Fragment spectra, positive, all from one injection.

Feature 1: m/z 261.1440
    261.1449|9999 = C11H21N2O5+ (precursor)
    86.0973|6352 = C5H12N+
    147.0765|2033 = C5H11N2O3+
    148.0601|1588 = C5H10NO4+
    128.0269|1302
    177.0181|926
    201.0720|834
    116.9860|800
    171.1121|800 = C8H15N2O2+ (C3H6O3 lost)
    195.0139|788
-> Ion formula C11H21N2O5+; adduct and structure open. Class: Carboxylic acids and derivatives. Retention time: 0.7 min.

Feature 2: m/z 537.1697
    137.0461|9999 = C5H5N4O+
    269.0900|2824 = C11H9N8O+
    268.1044|2646 = C10H14N5O4+
    136.0629|1349 = C7H8N2O+•
    152.0557|1340
    284.0973|442
    138.0509|370
-> Ion formula C20H25N8O10+; adduct and structure open. Class: Purine nucleosides. Retention time: 1.1 min.
Chance of each structure for C10H12N4O5 [2M+H]+: Inosine, O=c1nc[nH]c2c1ncn2C1OC(CO)C(O)C1O (30%); none of these (70%)

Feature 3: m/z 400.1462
    400.1461|9999 = C15H22N5O8+ (precursor)
    136.0615|9413 = C5H6N5+
    268.1046|1374 = C10H14N5O4+
    137.0632|522
    133.0494|282
    119.0353|270
-> C15H22N5O8+; most likely C15H21N5O8 as [M+H]+. No structure assigned. Class: Purine nucleosides. Retention time: 1.6 min.
Chance of each structure for C15H21N5O8 [M+H]+: Nc1ncnc2c1ncn2C1OC(COC2OC(CO)C(O)C2O)C(O)C1O (17%); Nc1ncnc2c1ncn2C1OC(CO)C(O)C1OC1OC(CO)C(O)C1O (12%); OCC1OC(Nc2ncnc3c2ncn3C2OC(CO)C(O)C2O)C(O)C1O (12%); Nc1ncnc2c1ncn2C1OC(CO)C(OC2OC(CO)C(O)C2O)C1O (5%); N=c1c2ncn(C3OC(CO)C(O)C3O)c2ncn1C1OC(CO)C(O)C1O (3%); none of these (51%)

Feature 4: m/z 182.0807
    136.0761|9999 = C8H10NO+ (CH2O2 lost)
    182.0816|9809 = C9H12NO3+ (precursor)
    165.0549|6225 = C9H9O3+ (NH3 lost)
    123.0438|2697 = C7H7O2+ (C2H5NO lost)
    119.0492|1767 = C8H7O+ (CH5NO2 lost)
    147.0443|1153 = C9H7O2+ (H2O + NH3 lost)
    137.0787|1031
    141.9557|825
    91.0559|640
    113.9643|630
-> Formula C9H11NO3, ion [M+H]+. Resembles Tyrosine (NC(Cc1ccc(O)cc1)C(=O)O) but not peak for peak; possibly an isomer. Belongs to Organic acids and derivatives / Carboxylic acids and derivatives. Retention time: 0.4 min.

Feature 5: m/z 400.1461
    136.0615|9999 = C5H6N5+
    400.1454|8896 = C15H22N5O8+ (precursor)
    268.1015|733 = C9H18NO8+
    137.0630|459
    133.0482|255
    119.0362|228
-> C15H22N5O8+; most likely C15H21N5O8 as [M+H]+. No structure assigned. Class: Purine nucleosides. Retention time: 1.7 min.
Chance of each structure for C15H21N5O8 [M+H]+: Nc1ncnc2c1ncn2C1OC(COC2OC(CO)C(O)C2O)C(O)C1O (17%); Nc1ncnc2c1ncn2C1OC(CO)C(O)C1OC1OC(CO)C(O)C1O (12%); OCC1OC(Nc2ncnc3c2ncn3C2OC(CO)C(O)C2O)C(O)C1O (12%); Nc1ncnc2c1ncn2C1OC(CO)C(OC2OC(CO)C(O)C2O)C1O (5%); N=c1c2ncn(C3OC(CO)C(O)C3O)c2ncn1C1OC(CO)C(O)C1O (3%); none of these (51%)

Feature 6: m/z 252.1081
    137.0452|9999 = C5H5N4O+
    136.0624|8046 = C5H6N5+
    252.1070|1888 = C10H14N5O3+ (precursor)
    176.0360|536
    179.0811|483 = C9H11N2O2+ (CH3N3O lost)
    195.0196|440
    119.0344|429 = C5H3N4+
    182.0819|418
    131.1666|408
    136.9444|386
-> C10H14N5O3+; most likely C10H13N5O3 as [M+H]+. No structure assigned. Class: Imidazopyrimidines. Retention time: 0.9 min.
Chance of each structure for C10H13N5O3 [M+H]+: cordycepin, Nc1ncnc2c1ncn2C1OC(CO)CC1O (26%); 5'-deoxyadenosine, CC1OC(n2cnc3c(N)ncnc32)C(O)C1O (10%); Oxetanocin A, Nc1ncnc2c1ncn2C1OC(CO)C1CO (7%); [(2R,6R)-6-(6-aminopurin-9-yl)-1,4-dioxan-2-yl]methanol, Nc1ncnc2c1ncn2C1COCC(CO)O1 (4%); Nc1ncnc2c1ncn2C1OCC(CO)C1O (3%); none of these (50%)

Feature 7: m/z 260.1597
    243.1332|9999 = C11H19N2O4+ (NH3 lost)
    260.1606|6161 = C11H22N3O4+ (precursor)
    242.1501|4768 = C11H20N3O3+ (H2O lost)
    132.1018|3628 = C6H14NO2+
    86.0967|3349 = C5H12N+
    195.0126|2580
    197.1256|2464
    215.1389|2325 = C10H19N2O3+ (CH3NO lost)
    84.0456|2047
    129.0689|1999 = C10H9+
-> C11H22N3O4+; most likely C11H21N3O4 as [M+H]+. No structure assigned. Class: Carboxylic acids and derivatives. Retention time: 1.5 min.
Chance of each structure: CC(C)CC(NC(=O)CCC(N)C(N)=O)C(=O)O as [M+H]+ (in silico) (11%); Pyroglutamylleucine, CC(C)CC(NC(=O)C1CCC(=O)N1)C(=O)O as [M+NH4]+ (4%); none of these (85%)

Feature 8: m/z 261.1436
    243.1323|9999 = C11H19N2O4+ (H2O lost)
    132.1012|3603 = C6H14NO2+
    197.1262|3315
    86.0970|2232 = C5H12N+
    84.0448|2109 = C4H6NO+
    261.1437|1424 = C11H21N2O5+ (precursor)
    84.0816|1219 = C5H10N+
    171.1129|1192 = C8H15N2O2+ (C3H6O3 lost)
    242.1236|1110
    244.1404|1082
-> C11H21N2O5+; most likely C11H20N2O5 as [M+H]+. No structure assigned. Class: Carboxylic acids and derivatives. Retention time: 1.7 min.
Chance of each structure for C11H20N2O5 [M+H]+: Glu-Leu, CC(C)CC(NC(=O)C(N)CCC(=O)O)C(=O)O (8%); glutamylisoleucine, CCC(C)C(NC(=O)C(N)CCC(=O)O)C(=O)O (6%); none of these (86%)

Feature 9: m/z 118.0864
    118.0863|9999 = C5H12NO2+ (precursor)
    101.0601|3567 = C5H9O2+ (NH3 lost)
    100.0760|1595 = C5H10NO+ (H2O lost)
    83.0502|311
    102.0631|88
-> Ion formula C5H12NO2+; adduct and structure open. Retention time: 0.3 min.

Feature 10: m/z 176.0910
    176.0904|9999 = C7H14NO4+ (precursor)
    130.0854|4528 = C6H12NO2+ (CH2O2 lost)
    84.0449|3938 = C4H6NO+ (C3H8O3 lost)
    130.0478|3142
    140.1078|1001
    158.0798|945
    159.0643|898 = C7H11O4+ (NH3 lost)
    133.0300|889
    118.0835|879
    102.0557|804 = C4H8NO2+ (C3H6O2 lost)
-> C7H14NO4+; most likely C7H13NO4 as [M+H]+. No structure assigned. Class: Carboxylic acids and derivatives. Retention time: 0.4 min.
Chance of each structure for C7H13NO4 [M+H]+: Poly(gamma-ethyl L-glutamate), CCOC(=O)CCC(N)C(=O)O (47%); dimethyl 2-aminopentanedioate, COC(=O)CCC(N)C(=O)OC (7%); none of these (46%)

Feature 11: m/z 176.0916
    176.0907|9999 = C7H14NO4+ (precursor)
    130.0506|6152 = C5H8NO3+ (C2H6O lost)
    130.0862|3320 = C6H12NO2+ (CH2O2 lost)
    84.0458|1764
    140.1104|1306
    159.0670|1153
    133.0343|1014
    129.1016|944
    134.0427|861
    158.0421|792
-> C7H14NO4+; most likely C7H13NO4 as [M+H]+. No structure assigned. Class: Carboxylic acids and derivatives. Retention time: 0.5 min.
Chance of each structure for C7H13NO4 [M+H]+: Poly(gamma-ethyl L-glutamate), CCOC(=O)CCC(N)C(=O)O (43%); none of these (57%)

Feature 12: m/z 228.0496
    228.0493|9999 = C9H10NO6+ (precursor)
    139.0386|1002 = C7H7O3+ (C2H3NO3 lost)
    182.0436|839 = C8H8NO4+ (CH2O2 lost)
    200.0541|430 = C8H10NO5+ (CO lost)
    186.0358|355
    138.0548|264 = C7H8NO2+ (C2H2O4 lost)
    154.0490|247 = C7H8NO3+ (C2H2O3 lost)
    116.0707|222
    158.0441|222 = C6H8NO4+ (C3H2O2 lost)
    111.0443|211 = C6H7O2+
-> Best ion formula, uncertain: C9H10NO6+. Retention time: 1.7 min.

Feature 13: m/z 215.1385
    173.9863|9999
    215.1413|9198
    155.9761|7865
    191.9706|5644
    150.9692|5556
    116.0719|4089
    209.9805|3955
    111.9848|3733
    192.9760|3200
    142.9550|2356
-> Unassigned. Retention time: 1.3 min.

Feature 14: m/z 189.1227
    143.1170|9999 = C7H15N2O+ (CH2O2 lost)
    189.1226|9008 = C8H17N2O3+ (precursor)
    86.0976|4196
    132.1022|2149 = C6H14NO2+ (C2H3NO lost)
    98.9747|1604
    141.0701|1296
    114.9537|1126
    144.1208|956
    146.9717|956
    142.0419|922
-> C8H17N2O3+; most likely C8H16N2O3 as [M+H]+. No structure assigned. Class: Carboxylic acids and derivatives. Retention time: 1.5 min.
Chance of each structure for C8H16N2O3 [M+H]+: Gly-Leu, CC(C)CC(NC(=O)CN)C(=O)O (26%); Gly-Ile, CCC(C)C(NC(=O)CN)C(=O)O (26%); none of these (48%)

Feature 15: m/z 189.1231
    189.1226|9999 = C8H17N2O3+ (precursor)
    130.0498|9486 = C5H8NO3+ (C3H9N lost)
    118.0848|5512
    143.1173|3769 = C7H15N2O+ (CH2O2 lost)
    172.0579|3667
    144.1016|3359 = C7H14NO2+ (CH3NO lost)
    148.0605|2563
    172.0969|2051 = C8H14NO3+ (NH3 lost)
    171.0222|1666
    98.9740|1512
-> C8H17N2O3+; most likely C8H16N2O3 as [M+H]+. No structure assigned. Class: Carboxylic acids and derivatives. Retention time: 0.5 min.
Chance of each structure for C8H16N2O3 [M+H]+: 4-carbamoyl-2-[(propan-2-yl)amino]butanoic acid, CC(C)NC(CCC(N)=O)C(=O)O (15%); none of these (85%)

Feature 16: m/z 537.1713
    137.0457|9999 = C5H5N4O+
    268.1047|3964 = C10H14N5O4+
    269.0854|2832
    136.0615|2020 = C5H6N5+
    152.0555|1883 = C4H10NO5+
    138.0497|765
    284.1020|463 = C15H14N3O3+
    153.0592|269
    535.2473|255
    159.0285|231
-> Ion formula C20H25N8O10+; adduct and structure open. Class: Purine nucleosides. Retention time: 1.0 min.
Chance of each structure for C10H12N4O5 [2M+H]+: Inosine, O=c1nc[nH]c2c1ncn2C1OC(CO)C(O)C1O (30%); none of these (70%)

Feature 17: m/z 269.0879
    137.0456|9999 = C5H5N4O+ from *n1cnc2c(=O)nc[nH]c21
    136.0616|3249
    152.0567|1318
    138.0483|731
-> [M+H]+ of C10H12N4O5: Inosine, O=c1nc[nH]c2c1ncn2C1OC(CO)C(O)C1O. Class: Purine nucleosides. Retention time: 1.1 min.
Chance of each structure for C10H12N4O5 [M+H]+: Inosine, O=c1nc[nH]c2c1ncn2C1OC(CO)C(O)C1O (91%); none of these (9%)

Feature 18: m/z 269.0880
    137.0458|9999 = C5H5N4O+ from *n1cnc2c(=O)nc[nH]c21
    136.0616|4653
    152.0563|1448
    138.0473|681
    119.0347|228
-> [M+H]+ of C10H12N4O5: Inosine, O=c1nc[nH]c2c1ncn2C1OC(CO)C(O)C1O. Class: Purine nucleosides. Retention time: 1.0 min.
Chance of each structure for C10H12N4O5 [M+H]+: Inosine, O=c1nc[nH]c2c1ncn2C1OC(CO)C(O)C1O (90%); none of these (10%)

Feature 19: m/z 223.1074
    120.0811|9999 = C8H10N+ phenylalanine immonium
    166.0858|8525 = C9H12NO2+ from *NC(Cc1ccccc1)C(=O)O
    223.1076|6127 = C11H15N2O3+ (precursor)
    177.1037|2600
    167.0900|790
    207.1132|661
    121.0845|438
    86.0962|358
    179.1210|346
    205.1186|334
-> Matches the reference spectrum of Glycyl-L-phenylalanine. Formula C11H14N2O3, ion [M+H]+, structure NCC(=O)NC(Cc1ccccc1)C(=O)O. Compound class: Organic acids and derivatives > Carboxylic acids and derivatives. Retention time: 1.9 min.

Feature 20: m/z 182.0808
    182.0811|9999 = C9H12NO3+ (precursor)
    136.0757|7065 = C8H10NO+ (CH2O2 lost)
    165.0547|4694 = C9H9O3+ (NH3 lost)
    123.0437|2456 = C7H7O2+ (C2H5NO lost)
    147.0440|1501 = C9H7O2+ (H2O + NH3 lost)
    119.0496|1254 = C8H7O+ (CH5NO2 lost)
    159.9668|789
    96.0460|468
    166.0533|468
    141.9544|284
-> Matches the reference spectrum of Tyrosine. Formula C9H11NO3, ion [M+H]+, structure NC(Cc1ccc(O)cc1)C(=O)O. Compound class: Organic acids and derivatives / Carboxylic acids and derivatives. Retention time: 0.4 min.

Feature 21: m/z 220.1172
    220.1168|9999 = C9H18NO5+ (precursor)
    90.0556|1656 = C3H8NO2+
    202.1067|1509 = C9H16NO4+ (H2O lost)
    184.0962|694 = C9H14NO3+ (2 H2O lost)
    116.0338|203 = C4H6NO3+ from *C(=O)NCCC(=O)O
    124.0756|198 = C7H10NO+ (C2H8O4 lost)
    142.0869|159 = C7H12NO2+ (C2H6O3 lost)
    98.0236|144 = C4H4NO2+
    203.1081|127
    160.0966|89 = C7H14NO3+ from *CNC(=O)C(O)C(C)(C)CO
-> Level 2: pantothenic acid | C9H17NO5 | [M+H]+ | CC(C)(CO)C(O)C(=O)NCCC(=O)O. (Organic oxygen compounds > Organooxygen compounds). Retention time: 1.8 min.

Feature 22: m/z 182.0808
    182.0808|9999 = C9H12NO3+ (precursor)
    136.0751|8124 = C8H10NO+ (CH2O2 lost)
    165.0540|6884 = C9H9O3+ (NH3 lost)
    123.0439|2676 = C7H7O2+ (C2H5NO lost)
    119.0495|1795 = C8H7O+ (CH5NO2 lost)
    147.0442|1024 = C9H7O2+ (H2O + NH3 lost)
    137.0769|985
    166.0563|596
    87.0459|328
    159.9696|310
-> Level 2: Tyrosine | C9H11NO3 | [M+H]+ | NC(Cc1ccc(O)cc1)C(=O)O. Belongs to Organic acids and derivatives > Carboxylic acids and derivatives. Retention time: 0.4 min.

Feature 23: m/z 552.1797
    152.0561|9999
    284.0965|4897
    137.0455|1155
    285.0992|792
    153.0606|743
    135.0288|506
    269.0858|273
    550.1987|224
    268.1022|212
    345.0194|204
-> Not annotated. Retention time: 1.1 min.

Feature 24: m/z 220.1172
    220.1168|9999 = C9H18NO5+ (precursor)
    90.0554|1432 = C3H8NO2+
    202.1055|1335
    184.0955|811
    116.0347|340 = C4H6NO3+ from *C(=O)NCCC(=O)O
    124.0765|220 = C7H10NO+ (C2H8O4 lost)
    142.0862|173 = C7H12NO2+ (C2H6O3 lost)
    103.0764|163
    98.0232|121 = C4H4NO2+
    86.0977|106
-> [M+H]+ of pantothenic acid (C9H17NO5); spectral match. CC(C)(CO)C(O)C(=O)NCCC(=O)O. Compound class: Organic oxygen compounds / Organooxygen compounds. Retention time: 1.8 min.

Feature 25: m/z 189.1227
    130.0499|9999 = C5H8NO3+ (C3H9N lost)
    189.1220|5532 = C8H17N2O3+ (precursor)
    118.0851|3291
    144.1023|1965 = C7H14NO2+ (CH3NO lost)
    148.0596|1880
    114.0549|1111 = C5H8NO2+ (C3H9NO lost)
    86.0652|1047
    142.0506|1004
    172.0959|1004 = C8H14NO3+ (NH3 lost)
    172.0539|983
-> C8H17N2O3+; most likely C8H16N2O3 as [M+H]+. No structure assigned. Class: Carboxylic acids and derivatives. Retention time: 0.6 min.

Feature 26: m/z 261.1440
    243.1339|9999 = C11H19N2O4+ (H2O lost)
    197.1288|4555 = C10H17N2O2+ (CH2O2 + H2O lost)
    86.0965|3510 = C5H12N+
    261.1422|2988 = C11H21N2O5+ (precursor)
    132.1015|2883 = C6H14NO2+
    84.0447|1660 = C4H6NO+
    244.1347|1494
    143.1187|1233 = C7H15N2O+
    171.1125|1008 = C8H15N2O2+ (C3H6O3 lost)
    177.0070|973
-> C11H21N2O5+; most likely C11H20N2O5 as [M+H]+. No structure assigned. Class: Carboxylic acids and derivatives. Retention time: 1.7 min.
Chance of each structure for C11H20N2O5 [M+H]+: Glu-Leu, CC(C)CC(NC(=O)C(N)CCC(=O)O)C(=O)O (17%); glutamylisoleucine, CCC(C)C(NC(=O)C(N)CCC(=O)O)C(=O)O (14%); gamma-Glutamylleucine, CC(C)CC(NC(=O)CCC(N)C(=O)O)C(=O)O (5%); none of these (64%)

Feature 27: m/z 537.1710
    137.0449|9999
    269.0886|2744
    268.1042|1769
    152.0567|1681 = C5H6N5O+
    136.0617|878 = C5H6N5+
    138.0499|585
    284.0998|312
    270.0904|292
-> Ion formula C20H25N8O10+; adduct and structure open. Class: Purine nucleosides. Retention time: 1.1 min.
Chance of each structure for C10H12N4O5 [2M+H]+: Inosine, O=c1nc[nH]c2c1ncn2C1OC(CO)C(O)C1O (30%); none of these (70%)

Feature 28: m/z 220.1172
    220.1167|9999 = C9H18NO5+ (precursor)
    90.0558|1644 = C3H8NO2+
    202.1069|1537 = C9H16NO4+ (H2O lost)
    184.0960|535 = C9H14NO3+ (2 H2O lost)
    116.0338|285 = C4H6NO3+ from *C(=O)NCCC(=O)O
    120.0811|202
    124.0734|186
    142.0845|179
    98.0228|156 = C4H4NO2+
    174.1130|118 = C8H16NO3+ (CH2O2 lost)
-> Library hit: pantothenic acid; C9H17NO5; [M+H]+; CC(C)(CO)C(O)C(=O)NCCC(=O)O. Compound class: Organic oxygen compounds > Organooxygen compounds. Retention time: 1.8 min.

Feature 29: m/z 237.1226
    120.0808|9999 = C8H10N+
    237.1216|5585 = C12H17N2O3+ (precursor)
    121.0857|1600
    190.0951|643
    84.0804|629 = C5H10N+
    129.1013|490 = C6H13N2O+
    86.0957|482 = C5H12N+
    133.0309|468
    142.0874|468
    116.0691|453
-> C12H17N2O3+; most likely C12H16N2O3 as [M+H]+. No structure assigned. Class: Carboxylic acids and derivatives. Retention time: 1.8 min.

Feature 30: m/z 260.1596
    242.1494|9999 = C11H20N3O3+ (H2O lost)
    243.1309|7411
    260.1606|5922 = C11H22N3O4+ (precursor)
    197.1286|4775 = C10H17N2O2+ (CH5NO2 lost)
    84.0469|2230
    215.1399|2004 = C10H19N2O3+ (CH3NO lost)
    86.0965|1351 = C5H12N+
    134.9962|1329
    132.1013|1284 = C6H14NO2+
    152.1148|1284
-> Ion formula C11H22N3O4+; adduct and structure open. Class: Carboxylic acids and derivatives. Retention time: 1.5 min.
Chance of each structure for C11H18N2O4 [M+NH4]+: Pyroglutamylleucine, CC(C)CC(NC(=O)C1CCC(=O)N1)C(=O)O (21%); none of these (79%)

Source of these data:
Source: Mus musculus
MS platform: maXis
Strain: C57Bl/6
Treatment: normal chow diet
Antibiotics: none
Time: 6 months
Genotype: wild type
Method: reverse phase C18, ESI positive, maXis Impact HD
Material: feces
Extract: ethanol-water (9:1)
Dataset: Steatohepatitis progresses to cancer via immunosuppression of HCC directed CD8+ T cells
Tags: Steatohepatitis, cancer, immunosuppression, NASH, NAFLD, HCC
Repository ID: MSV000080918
